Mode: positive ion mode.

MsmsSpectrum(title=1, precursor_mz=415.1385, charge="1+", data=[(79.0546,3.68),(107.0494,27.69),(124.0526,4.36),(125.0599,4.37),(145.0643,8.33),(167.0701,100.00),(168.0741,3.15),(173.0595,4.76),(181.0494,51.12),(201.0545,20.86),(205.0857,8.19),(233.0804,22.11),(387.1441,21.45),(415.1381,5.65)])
Composition C22H23O8+; not identified further. Observed at 4.5 min.
Fragment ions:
  107.0494 C7H7O+
  125.0599 C7H9O2+
  145.0643 C10H9O+
  167.0701 C9H11O3+
  173.0595 C11H9O2+
  181.0494 C9H9O4+
  201.0545 C12H9O3+
  205.0857 C12H13O3+
  233.0804 C13H13O4+ loss of C9H10O4
  387.1441 C21H23O7+ loss of CO
  415.1381 C22H23O8+ (precursor)
Candidates, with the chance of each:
  0.19 COc1cc(C=C(C=O)C(C=O)=Cc2cc(OC)c(O)c(OC)c2)cc(OC)c1O as [M+H]+
  0.07 C=C(C(=O)c1cc(OC)c(O)c(OC)c1)C(CO)C(=O)c1cc(OC)c(O)c(OC)c1 as [M+H-H2O]+
  0.04 COc1cc(C2OC(=O)C3C(c4cc(OC)c(O)c(OC)c4)OCC23)cc(OC)c1O as [M+H-H2O]+ (in silico)
  0.70 none of these

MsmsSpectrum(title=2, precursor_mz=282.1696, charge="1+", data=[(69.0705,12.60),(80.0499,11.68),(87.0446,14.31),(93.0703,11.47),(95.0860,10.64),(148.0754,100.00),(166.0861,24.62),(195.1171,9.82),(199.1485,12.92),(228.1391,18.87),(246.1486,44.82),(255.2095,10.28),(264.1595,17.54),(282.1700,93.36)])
Composition C15H24NO4+; not identified further. Observed at 4.5 min.
Fragment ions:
  69.0705 C5H9+
  80.0499 C5H6N+
  87.0446 C4H7O2+ loss of C11H17NO2
  93.0703 C7H9+ loss of C8H15NO4
  95.0860 C7H11+ loss of C8H13NO4
  148.0754 C9H10NO+ loss of C6H14O3
  166.0861 C9H12NO2+ loss of C6H12O2
  228.1391 C15H18NO+ loss of 3 H2O
  246.1486 C15H20NO2+ loss of 2 H2O
  264.1595 C15H22NO3+ loss of H2O
  282.1700 C15H24NO4+ (precursor)

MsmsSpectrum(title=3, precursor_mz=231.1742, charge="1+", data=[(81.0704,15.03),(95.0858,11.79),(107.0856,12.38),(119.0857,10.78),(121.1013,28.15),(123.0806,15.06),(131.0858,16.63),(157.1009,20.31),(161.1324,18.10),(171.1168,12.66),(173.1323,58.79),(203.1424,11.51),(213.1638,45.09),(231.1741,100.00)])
Composition C16H23O+; not identified further. Observed at 4.6 min.
Fragment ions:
  81.0704 C6H9+ loss of C10H14O
  95.0858 C7H11+ loss of C9H12O
  107.0856 C8H11+ loss of C8H12O
  119.0857 C9H11+ loss of C7H12O
  121.1013 C9H13+ loss of C7H10O
  123.0806 C8H11O+ loss of C8H12
  131.0858 C10H11+ loss of C6H12O
  157.1009 C12H13+ loss of C4H10O
  161.1324 C12H17+ loss of C4H6O
  171.1168 C13H15+ loss of C3H8O
  173.1323 C13H17+ loss of C3H6O
  213.1638 C16H21+ loss of H2O
  231.1741 C16H23O+ (precursor)

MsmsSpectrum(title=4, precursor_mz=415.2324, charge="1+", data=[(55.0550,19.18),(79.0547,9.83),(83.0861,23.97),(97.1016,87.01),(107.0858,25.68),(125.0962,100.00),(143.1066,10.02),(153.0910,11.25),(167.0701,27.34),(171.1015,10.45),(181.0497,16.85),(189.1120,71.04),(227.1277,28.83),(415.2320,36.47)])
Composition C21H35O8+; not identified further. Observed at 4.6 min.
Fragment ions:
  55.0550 C4H7+
  79.0547 C6H7+
  83.0861 C6H11+
  97.1016 C7H13+
  107.0858 C8H11+
  125.0962 C8H13O+
  143.1066 C8H15O2+
  153.0910 C9H13O2+
  167.0701 C9H11O3+
  171.1015 C9H15O3+
  181.0497 C9H9O4+
  189.1120 C9H17O4+
  227.1277 C12H19O4+ loss of C9H16O4
  415.2320 C21H35O8+ (precursor)

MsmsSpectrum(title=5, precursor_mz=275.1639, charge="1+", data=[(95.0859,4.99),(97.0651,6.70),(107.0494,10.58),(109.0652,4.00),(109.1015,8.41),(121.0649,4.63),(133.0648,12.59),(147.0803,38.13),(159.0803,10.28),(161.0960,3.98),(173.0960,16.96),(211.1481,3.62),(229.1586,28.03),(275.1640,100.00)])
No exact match. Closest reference: 7-hydroxy-1,4a-dimethyl-9-oxo-7-propan-2-yl-2,3,4,4b,5,6,10,10a-octahydrophenanthrene-1-carboxylic acid, CC(C)C1(O)C=C2C(=O)CC3C(C)(C(=O)O)CCCC3(C)C2CC1 ([M+H-H2O]+ 317.2111), shifted by -42.0470 (-C3H6). (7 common, 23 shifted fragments) That gives C17H23O3+. The formula is firmer than the structure. Observed at 4.6 min.
Fragment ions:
  95.0859 C7H11+ loss of C10H12O3
  97.0651 C6H9O+ loss of C11H14O2
  107.0494 C7H7O+ loss of C10H16O2
  109.1015 C8H13+ loss of C9H10O3
  121.0649 C8H9O+ loss of C9H14O2
  133.0648 C9H9O+ loss of C8H14O2
  147.0803 C10H11O+ loss of C7H12O2
  159.0803 C11H11O+ loss of C6H12O2
  161.0960 C11H13O+ loss of C6H10O2
  173.0960 C12H13O+ loss of C5H10O2
  211.1481 C16H19+ loss of CH2O2 + H2O
  229.1586 C16H21O+ loss of CH2O2
  275.1640 C17H23O3+ (precursor)

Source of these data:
Acquired on: Q Exactive
Method: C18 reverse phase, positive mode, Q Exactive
Run type: blank
Data set: ONR Primary - Stool and Plasma
Keywords: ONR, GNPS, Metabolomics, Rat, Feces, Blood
